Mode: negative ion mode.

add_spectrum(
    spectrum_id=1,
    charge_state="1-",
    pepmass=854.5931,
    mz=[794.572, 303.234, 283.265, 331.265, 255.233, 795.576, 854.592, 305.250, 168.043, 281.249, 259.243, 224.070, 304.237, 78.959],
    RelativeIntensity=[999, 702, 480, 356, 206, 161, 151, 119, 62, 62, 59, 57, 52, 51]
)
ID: PC 38:4, C46H84NO8P, [M+HCOO]-; phosphatidylcholine by its class-specific fragments. Retention time: 518 s. Energy setting: 28.
Peak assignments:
- 78.959 O3P-
- 168.043 C4H11NO4P-
- 224.070 C7H15NO5P-
- 255.233 C16H31O2-
- 259.243 C19H31-
- 281.249 C18H33O2-
- 283.265 C18H35O2-
- 303.234 C20H31O2-
- 305.250 C20H33O2-
- 331.265 C22H35O2-
- 794.572 C45H81NO8P-
- 854.592 precursor

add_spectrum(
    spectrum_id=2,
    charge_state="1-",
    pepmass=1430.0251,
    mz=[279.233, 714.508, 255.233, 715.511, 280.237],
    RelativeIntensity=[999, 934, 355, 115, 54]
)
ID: Composition C78H147N2O16P2-; not identified further. Another ion of the same compound would help confirm this. Retention time: 519 s. Energy setting: 28.
Peak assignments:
- 255.233 C16H31O2-
- 279.233 C18H31O2-

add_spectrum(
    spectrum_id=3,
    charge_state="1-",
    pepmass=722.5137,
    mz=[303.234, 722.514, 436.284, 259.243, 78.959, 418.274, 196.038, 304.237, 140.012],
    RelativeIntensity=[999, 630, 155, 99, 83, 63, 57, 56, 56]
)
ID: Composition C41H73NO7P-; not identified further. Retention time: 522 s. Energy setting: 28.
Peak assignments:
- 78.959 O3P-
- 140.012 C2H7NO4P-
- 196.038 C5H11NO5P-
- 259.243 C19H31-
- 303.234 C20H31O2-
- 418.274 C21H41NO5P-
- 436.284 C21H43NO6P-
- 722.514 precursor

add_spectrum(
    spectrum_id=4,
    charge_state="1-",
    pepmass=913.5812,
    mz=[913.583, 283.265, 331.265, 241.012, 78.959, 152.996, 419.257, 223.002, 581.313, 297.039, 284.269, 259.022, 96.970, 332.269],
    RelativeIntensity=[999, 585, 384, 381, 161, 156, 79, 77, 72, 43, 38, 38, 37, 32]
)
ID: Fragments are those of a phosphatidylinositol. Mass fits PI 18:0_22:4, C49H87O13P, as [M-H]-. Chain lengths come from the fragments; sn-positions and double-bond positions are open. Retention time: 523 s. Energy setting: 28.
Peak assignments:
- 78.959 O3P-
- 96.970 H2O4P-
- 152.996 C3H6O5P-
- 223.002 C6H8O7P-
- 241.012 C6H10O8P-
- 259.022 C6H12O9P-
- 283.265 C18H35O2-
- 297.039 C9H14O9P-
- 331.265 C22H35O2-
- 419.257 C21H40O6P-
- 913.583 precursor

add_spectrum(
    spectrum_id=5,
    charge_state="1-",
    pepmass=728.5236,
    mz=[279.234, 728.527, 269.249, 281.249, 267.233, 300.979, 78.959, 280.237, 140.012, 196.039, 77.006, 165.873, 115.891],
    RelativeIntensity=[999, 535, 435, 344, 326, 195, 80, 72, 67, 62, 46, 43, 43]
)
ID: Level 3: PE 35:2 | C40H76NO8P | [M-H]-. Retention time: 524 s. Energy setting: 28.
Peak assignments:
- 78.959 O3P-
- 140.012 C2H7NO4P-
- 196.039 C5H11NO5P-
- 267.233 C17H31O2-
- 269.249 C17H33O2-
- 279.234 C18H31O2-
- 281.249 C18H33O2-
- 728.527 precursor

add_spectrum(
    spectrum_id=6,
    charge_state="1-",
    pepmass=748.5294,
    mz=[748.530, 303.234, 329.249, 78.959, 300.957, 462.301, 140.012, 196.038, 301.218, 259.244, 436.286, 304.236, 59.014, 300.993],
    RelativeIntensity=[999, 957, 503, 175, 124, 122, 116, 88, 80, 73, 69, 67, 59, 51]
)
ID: Ion C43H75NO7P-, likely [M-H]- of C43H76NO7P; structure open. Retention time: 524 s. Energy setting: 28.
Peak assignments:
- 59.014 C2H3O2-
- 78.959 O3P-
- 140.012 C2H7NO4P-
- 196.038 C5H11NO5P-
- 259.244 C19H31-
- 301.218 C20H29O2-
- 303.234 C20H31O2-
- 329.249 C22H33O2-
- 462.301 C23H45NO6P-
- 748.530 precursor

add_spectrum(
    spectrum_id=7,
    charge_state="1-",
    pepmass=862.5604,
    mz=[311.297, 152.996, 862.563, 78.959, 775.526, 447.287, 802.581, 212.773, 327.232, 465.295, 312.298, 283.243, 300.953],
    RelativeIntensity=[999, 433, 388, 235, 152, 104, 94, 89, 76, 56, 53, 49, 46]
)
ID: [M-H]- of PS 20:0_22:6, C48H82NO10P (rule-based lipid annotation). Double-bond positions are not determined. Retention time: 525 s. Energy setting: 28.
Peak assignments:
- 78.959 O3P-
- 152.996 C3H6O5P-
- 283.243 C21H31-
- 311.297 C20H39O2-
- 327.232 C15H36O5P-
- 775.526 C45H76O8P-
- 862.563 precursor

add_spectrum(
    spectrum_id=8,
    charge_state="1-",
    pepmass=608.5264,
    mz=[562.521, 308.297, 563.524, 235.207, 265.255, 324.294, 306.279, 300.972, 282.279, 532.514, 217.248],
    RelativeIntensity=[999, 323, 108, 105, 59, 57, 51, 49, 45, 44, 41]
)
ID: Composition C37H70NO5-; not identified further. Retention time: 527 s. Energy setting: 28.
Peak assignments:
- 235.207 C16H27O-
- 265.255 C18H33O-
- 308.297 C20H38NO-
- 562.521 C36H68NO3-

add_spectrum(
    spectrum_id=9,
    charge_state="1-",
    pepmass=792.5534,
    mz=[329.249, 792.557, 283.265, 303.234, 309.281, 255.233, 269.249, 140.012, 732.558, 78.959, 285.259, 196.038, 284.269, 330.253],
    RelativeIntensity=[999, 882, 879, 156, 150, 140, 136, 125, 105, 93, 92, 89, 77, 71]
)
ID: Fragments are those of a phosphatidylethanolamine. Mass fits PE 18:0_22:5, C45H80NO8P, as [M-H]-. Double-bond positions are not determined. Retention time: 529 s. Energy setting: 28.
Peak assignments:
- 78.959 O3P-
- 140.012 C2H7NO4P-
- 196.038 C5H11NO5P-
- 255.233 C16H31O2-
- 269.249 C17H33O2-
- 283.265 C18H35O2-
- 285.259 C21H33-
- 303.234 C20H31O2-
- 309.281 C20H37O2-
- 329.249 C22H33O2-
- 792.557 precursor

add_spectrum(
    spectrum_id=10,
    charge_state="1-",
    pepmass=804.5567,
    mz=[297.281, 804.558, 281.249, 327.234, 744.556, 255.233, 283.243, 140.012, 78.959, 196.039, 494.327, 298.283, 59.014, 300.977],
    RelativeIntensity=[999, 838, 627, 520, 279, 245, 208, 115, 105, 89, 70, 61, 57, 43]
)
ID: Lipid: PE 19:0_22:6 (C46H80NO8P, [M-H]-). Chain lengths come from the fragments; sn-positions and double-bond positions are open. Retention time: 529 s. Energy setting: 28.
Peak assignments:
- 59.014 C2H3O2-
- 78.959 O3P-
- 140.012 C2H7NO4P-
- 196.039 C5H11NO5P-
- 255.233 C16H31O2-
- 281.249 C18H33O2-
- 283.243 C21H31-
- 297.281 C19H37O2-
- 327.234 C22H31O2-
- 804.558 precursor

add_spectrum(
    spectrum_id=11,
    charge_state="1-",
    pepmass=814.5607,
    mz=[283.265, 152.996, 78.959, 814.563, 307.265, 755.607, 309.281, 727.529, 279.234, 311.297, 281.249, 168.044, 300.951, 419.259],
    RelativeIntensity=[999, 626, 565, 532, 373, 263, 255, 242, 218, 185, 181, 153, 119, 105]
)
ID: Level 3: PS 38:2 | C44H82NO10P | [M-H]-. Retention time: 531 s. Energy setting: 28.
Peak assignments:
- 78.959 O3P-
- 152.996 C3H6O5P-
- 168.044 C4H11NO4P-
- 279.234 C18H31O2-
- 281.249 C18H33O2-
- 283.265 C18H35O2-
- 307.265 C20H35O2-
- 309.281 C20H37O2-
- 311.297 C20H39O2-
- 727.529 C41H76O8P-
- 814.563 precursor

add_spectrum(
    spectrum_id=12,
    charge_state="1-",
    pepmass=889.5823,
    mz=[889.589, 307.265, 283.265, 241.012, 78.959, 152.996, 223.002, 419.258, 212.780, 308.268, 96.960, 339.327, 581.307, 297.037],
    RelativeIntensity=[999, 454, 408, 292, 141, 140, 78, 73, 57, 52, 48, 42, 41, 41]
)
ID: Head-group and chain ions give phosphatidylinositol: PI 18:0_20:2, C47H87O13P, [M-H]-. Retention time: 532 s. Energy setting: 28.
Peak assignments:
- 78.959 O3P-
- 152.996 C3H6O5P-
- 223.002 C6H8O7P-
- 241.012 C6H10O8P-
- 283.265 C18H35O2-
- 297.037 C9H14O9P-
- 307.265 C20H35O2-
- 339.327 C22H43O2-
- 889.589 precursor

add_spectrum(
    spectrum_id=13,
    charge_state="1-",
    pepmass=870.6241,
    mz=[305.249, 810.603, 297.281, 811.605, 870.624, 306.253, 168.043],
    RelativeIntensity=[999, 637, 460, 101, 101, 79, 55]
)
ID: phosphatidylcholine; PC 19:0_20:3; C47H88NO8P; [M+HCOO]-. Chain lengths come from the fragments; sn-positions and double-bond positions are open. Retention time: 534 s. Energy setting: 28.
Peak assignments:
- 168.043 C4H11NO4P-
- 297.281 C19H37O2-
- 305.249 C20H33O2-
- 810.603 C46H85NO8P-
- 870.624 precursor

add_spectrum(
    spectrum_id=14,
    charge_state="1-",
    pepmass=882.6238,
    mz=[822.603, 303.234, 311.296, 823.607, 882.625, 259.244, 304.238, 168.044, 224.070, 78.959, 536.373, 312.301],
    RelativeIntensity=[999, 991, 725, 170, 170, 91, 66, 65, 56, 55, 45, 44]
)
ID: Head-group and chain ions give phosphatidylcholine: PC 20:0_20:4, C48H88NO8P, [M+HCOO]-. Retention time: 535 s. Energy setting: 28.
Peak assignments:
- 78.959 O3P-
- 168.044 C4H11NO4P-
- 224.070 C7H15NO5P-
- 259.244 C19H31-
- 303.234 C20H31O2-
- 311.296 C20H39O2-
- 536.373 C27H55NO7P-
- 822.603 C47H85NO8P-
- 882.625 precursor

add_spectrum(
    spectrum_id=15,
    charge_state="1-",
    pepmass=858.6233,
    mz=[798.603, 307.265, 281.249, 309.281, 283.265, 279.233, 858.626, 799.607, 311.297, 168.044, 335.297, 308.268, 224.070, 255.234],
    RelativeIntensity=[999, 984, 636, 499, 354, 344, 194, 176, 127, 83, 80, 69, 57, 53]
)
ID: Fragments are those of a phosphatidylcholine. Mass fits PC 38:2, C46H88NO8P, as [M+HCOO]-. Only the total of carbons and double bonds is known. Retention time: 535 s. Energy setting: 28.
Peak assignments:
- 168.044 C4H11NO4P-
- 224.070 C7H15NO5P-
- 255.234 C16H31O2-
- 279.233 C18H31O2-
- 281.249 C18H33O2-
- 283.265 C18H35O2-
- 307.265 C20H35O2-
- 309.281 C20H37O2-
- 311.297 C20H39O2-
- 335.297 C22H39O2-
- 798.603 C45H85NO8P-
- 858.626 precursor

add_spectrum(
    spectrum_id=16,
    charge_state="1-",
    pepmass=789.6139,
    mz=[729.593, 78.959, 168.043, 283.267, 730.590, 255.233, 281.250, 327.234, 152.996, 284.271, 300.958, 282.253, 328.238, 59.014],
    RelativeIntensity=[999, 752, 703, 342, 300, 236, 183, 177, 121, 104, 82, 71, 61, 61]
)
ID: SM 37:1;O2, C42H85N2O6P, [M+HCOO]-; sphingomyelin by its class-specific fragments. Retention time: 536 s. Energy setting: 28.
Peak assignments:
- 59.014 C2H3O2-
- 78.959 O3P-
- 152.996 C3H6O5P-
- 168.043 C4H11NO4P-
- 255.233 C16H31O2-
- 281.250 C18H33O2-
- 327.234 C22H31O2-
- 729.593 C41H82N2O6P-

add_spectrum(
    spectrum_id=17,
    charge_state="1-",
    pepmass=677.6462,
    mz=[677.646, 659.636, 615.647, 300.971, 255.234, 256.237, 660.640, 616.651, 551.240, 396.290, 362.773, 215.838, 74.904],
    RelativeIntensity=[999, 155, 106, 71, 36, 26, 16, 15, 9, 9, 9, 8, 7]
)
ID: Ion C44H85O4-, likely [M-H]- of C44H86O4; structure open. Likely class: Fatty Acyls. Retention time: 536 s. Energy setting: 28.
Structure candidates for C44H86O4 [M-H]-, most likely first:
- tetratetracontanedioic acid, O=C(O)CCCCCCCCCCCCCCCCCCCCCCCCCCCCCCCCCCCCCCCCCCC(=O)O: 0.18
- 2,2-bis(16-methylheptadecyl)octanedioic acid, CC(C)CCCCCCCCCCCCCCCC(CCCCCCCCCCCCCCCC(C)C)(CCCCCC(=O)O)C(=O)O: 0.08
- 14,15-dioctyloctacosanedioic acid, CCCCCCCCC(CCCCCCCCCCCCC(=O)O)C(CCCCCCCC)CCCCCCCCCCCCC(=O)O: 0.04
- none of these: 0.70
Peak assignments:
- 255.234 C16H31O2-
- 615.647 C43H83O-
- 659.636 C44H83O3-
- 677.646 precursor

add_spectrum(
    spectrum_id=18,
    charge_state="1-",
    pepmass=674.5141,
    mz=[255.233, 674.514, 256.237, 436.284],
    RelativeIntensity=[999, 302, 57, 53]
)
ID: Ion C37H73NO7P-, likely [M-H]- of C37H74NO7P; structure open. Retention time: 537 s. Energy setting: 28.
Peak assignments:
- 255.233 C16H31O2-
- 436.284 C21H43NO6P-
- 674.514 precursor

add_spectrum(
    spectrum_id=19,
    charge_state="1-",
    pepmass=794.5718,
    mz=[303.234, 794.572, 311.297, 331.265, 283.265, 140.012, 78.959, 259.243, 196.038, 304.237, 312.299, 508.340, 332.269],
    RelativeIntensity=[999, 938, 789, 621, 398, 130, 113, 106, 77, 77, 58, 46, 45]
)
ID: PE 40:4, C45H82NO8P, [M-H]-; phosphatidylethanolamine by its class-specific fragments. Retention time: 538 s. Energy setting: 28.
Peak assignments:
- 78.959 O3P-
- 140.012 C2H7NO4P-
- 196.038 C5H11NO5P-
- 259.243 C19H31-
- 283.265 C18H35O2-
- 303.234 C20H31O2-
- 311.297 C20H39O2-
- 331.265 C22H35O2-
- 508.340 C25H51NO7P-
- 794.572 precursor

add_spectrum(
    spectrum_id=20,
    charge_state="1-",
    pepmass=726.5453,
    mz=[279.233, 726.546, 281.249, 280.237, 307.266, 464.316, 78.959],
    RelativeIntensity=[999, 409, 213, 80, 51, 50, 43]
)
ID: Ion C41H77NO7P-, likely [M-H]- of C41H78NO7P; structure open. Retention time: 538 s. Energy setting: 28.
Peak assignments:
- 78.959 O3P-
- 279.233 C18H31O2-
- 281.249 C18H33O2-
- 307.266 C20H35O2-
- 464.316 C23H47NO6P-
- 726.546 precursor

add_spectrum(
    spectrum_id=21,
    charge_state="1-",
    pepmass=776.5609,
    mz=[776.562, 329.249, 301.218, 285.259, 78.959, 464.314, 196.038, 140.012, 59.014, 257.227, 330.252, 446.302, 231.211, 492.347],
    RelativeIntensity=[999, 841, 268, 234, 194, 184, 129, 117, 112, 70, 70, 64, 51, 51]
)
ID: Ion C45H79NO7P-, likely [M-H]- of C45H80NO7P; structure open. Retention time: 539 s. Energy setting: 28.
Peak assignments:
- 59.014 C2H3O2-
- 78.959 O3P-
- 140.012 C2H7NO4P-
- 196.038 C5H11NO5P-
- 231.211 C17H27-
- 285.259 C21H33-
- 301.218 C20H29O2-
- 329.249 C22H33O2-
- 464.314 C23H47NO6P-
- 492.347 C25H51NO6P-
- 776.562 precursor

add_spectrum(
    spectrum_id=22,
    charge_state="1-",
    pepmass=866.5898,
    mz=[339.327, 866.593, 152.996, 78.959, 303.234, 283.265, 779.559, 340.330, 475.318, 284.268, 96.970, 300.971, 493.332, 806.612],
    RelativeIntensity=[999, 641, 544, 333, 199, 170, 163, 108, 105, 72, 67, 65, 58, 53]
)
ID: Head-group and chain ions give phosphatidylserine: PS 20:4_22:0, C48H86NO10P, [M-H]-. Chain lengths come from the fragments; sn-positions and double-bond positions are open. Retention time: 539 s. Energy setting: 28.
Peak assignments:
- 78.959 O3P-
- 96.970 H2O4P-
- 152.996 C3H6O5P-
- 283.265 C18H35O2-
- 303.234 C20H31O2-
- 339.327 C22H43O2-
- 475.318 C25H48O6P-
- 493.332 C25H50O7P-
- 779.559 C45H80O8P-
- 866.593 precursor

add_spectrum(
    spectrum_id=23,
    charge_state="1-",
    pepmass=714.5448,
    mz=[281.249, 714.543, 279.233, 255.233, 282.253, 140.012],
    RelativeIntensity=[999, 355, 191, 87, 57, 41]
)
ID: Ion C40H77NO7P-, likely [M-H]- of C40H78NO7P; structure open. Likely class: Glycerophospholipids. Retention time: 539 s. Energy setting: 28.
Peak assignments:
- 140.012 C2H7NO4P-
- 255.233 C16H31O2-
- 279.233 C18H31O2-
- 281.249 C18H33O2-
- 714.543 precursor

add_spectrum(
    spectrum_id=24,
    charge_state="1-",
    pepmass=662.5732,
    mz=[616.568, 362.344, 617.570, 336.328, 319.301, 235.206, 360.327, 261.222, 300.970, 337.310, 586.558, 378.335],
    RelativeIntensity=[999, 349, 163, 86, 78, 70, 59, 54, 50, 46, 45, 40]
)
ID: Composition C41H76NO5-; not identified further. Retention time: 540 s. Energy setting: 28.
Peak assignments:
- 261.222 C18H29O-
- 319.301 C22H39O-
- 336.328 C22H42NO-
- 337.310 C22H41O2-
- 360.327 C24H42NO-
- 362.344 C24H44NO-
- 586.558 C39H72NO2-
- 616.568 C40H74NO3-

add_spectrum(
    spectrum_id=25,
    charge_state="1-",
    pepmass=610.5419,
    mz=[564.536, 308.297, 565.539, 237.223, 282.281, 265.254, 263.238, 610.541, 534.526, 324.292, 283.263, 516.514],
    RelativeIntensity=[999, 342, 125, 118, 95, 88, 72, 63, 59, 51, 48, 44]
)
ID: Composition C37H72NO5-; not identified further. Likely class: Sphingolipids. Retention time: 540 s. Energy setting: 28.
Peak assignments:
- 237.223 C16H29O-
- 263.238 C18H31O-
- 265.254 C18H33O-
- 282.281 C18H36NO-
- 308.297 C20H38NO-
- 324.292 C20H38NO2-
- 516.514 C35H66NO-
- 534.526 C35H68NO2-
- 564.536 C36H70NO3-
- 610.541 precursor

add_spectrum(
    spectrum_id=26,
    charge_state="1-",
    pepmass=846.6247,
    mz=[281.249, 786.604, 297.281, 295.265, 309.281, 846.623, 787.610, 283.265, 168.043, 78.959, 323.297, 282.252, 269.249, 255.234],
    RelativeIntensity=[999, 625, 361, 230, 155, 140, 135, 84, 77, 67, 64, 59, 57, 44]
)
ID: Level 3: PC 18:1_19:0 | C45H88NO8P | [M+HCOO]-. Retention time: 541 s. Energy setting: 28.
Peak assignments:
- 78.959 O3P-
- 168.043 C4H11NO4P-
- 255.234 C16H31O2-
- 269.249 C17H33O2-
- 281.249 C18H33O2-
- 283.265 C18H35O2-
- 295.265 C19H35O2-
- 297.281 C19H37O2-
- 309.281 C20H37O2-
- 323.297 C21H39O2-
- 786.604 C44H85NO8P-
- 846.623 precursor

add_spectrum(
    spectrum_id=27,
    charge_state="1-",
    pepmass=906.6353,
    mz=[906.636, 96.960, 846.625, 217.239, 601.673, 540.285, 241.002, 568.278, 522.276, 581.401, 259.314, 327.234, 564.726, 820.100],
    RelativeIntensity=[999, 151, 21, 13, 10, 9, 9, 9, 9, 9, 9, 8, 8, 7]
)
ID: Composition C48H92NO12S-; not identified further. Likely class: Sphingolipids. Retention time: 542 s. Energy setting: 28.
Peak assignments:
- 96.960 HO4S-
- 241.002 C6H9O8S-
- 327.234 C22H31O2-
- 522.276 C24H44NO9S-
- 540.285 C24H46NO10S-
- 906.636 precursor

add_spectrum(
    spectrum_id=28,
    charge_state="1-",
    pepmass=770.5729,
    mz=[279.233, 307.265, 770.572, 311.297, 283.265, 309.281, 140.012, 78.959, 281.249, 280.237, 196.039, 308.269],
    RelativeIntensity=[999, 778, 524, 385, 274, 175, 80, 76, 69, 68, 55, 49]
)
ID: [M-H]- of PE 38:2, C43H82NO8P (rule-based lipid annotation). Retention time: 542 s. Energy setting: 28.
Peak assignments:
- 78.959 O3P-
- 140.012 C2H7NO4P-
- 196.039 C5H11NO5P-
- 279.233 C18H31O2-
- 281.249 C18H33O2-
- 283.265 C18H35O2-
- 307.265 C20H35O2-
- 309.281 C20H37O2-
- 311.297 C20H39O2-
- 770.572 precursor

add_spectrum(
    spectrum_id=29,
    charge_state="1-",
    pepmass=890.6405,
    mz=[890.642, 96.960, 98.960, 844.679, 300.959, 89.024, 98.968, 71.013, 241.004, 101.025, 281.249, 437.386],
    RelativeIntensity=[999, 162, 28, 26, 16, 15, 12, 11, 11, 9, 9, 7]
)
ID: Lipid SHexCer 42:1;O2 (C48H93NO11S, [M-H]-); chains and positions are not fixed. Retention time: 543 s. Energy setting: 28.
Peak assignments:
- 71.013 C3H3O2-
- 89.024 C3H5O3-
- 96.960 HO4S-
- 101.025 C4H5O3-
- 281.249 C18H33O2-
- 890.642 precursor

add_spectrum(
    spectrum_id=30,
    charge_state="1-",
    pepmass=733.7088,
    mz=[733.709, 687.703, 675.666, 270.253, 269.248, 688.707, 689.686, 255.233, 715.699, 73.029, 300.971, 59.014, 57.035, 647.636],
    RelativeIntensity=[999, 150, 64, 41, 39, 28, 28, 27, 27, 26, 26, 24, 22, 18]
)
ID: Composition C48H93O4-; not identified further. Retention time: 543 s. Energy setting: 28.
Peak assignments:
- 57.035 C3H5O-
- 59.014 C2H3O2-
- 73.029 C3H5O2-
- 255.233 C16H31O2-
- 269.248 C17H33O2-
- 647.636 C43H83O3-
- 675.666 C45H87O3-
- 687.703 C47H91O2-
- 715.699 C48H91O3-
- 733.709 precursor

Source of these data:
Sample origin: Mus musculus
Mass spectrometer: Thermo Q Exactive HF hybrid Orbitrap
Material: liver
Medium: standard chow diet
Dataset: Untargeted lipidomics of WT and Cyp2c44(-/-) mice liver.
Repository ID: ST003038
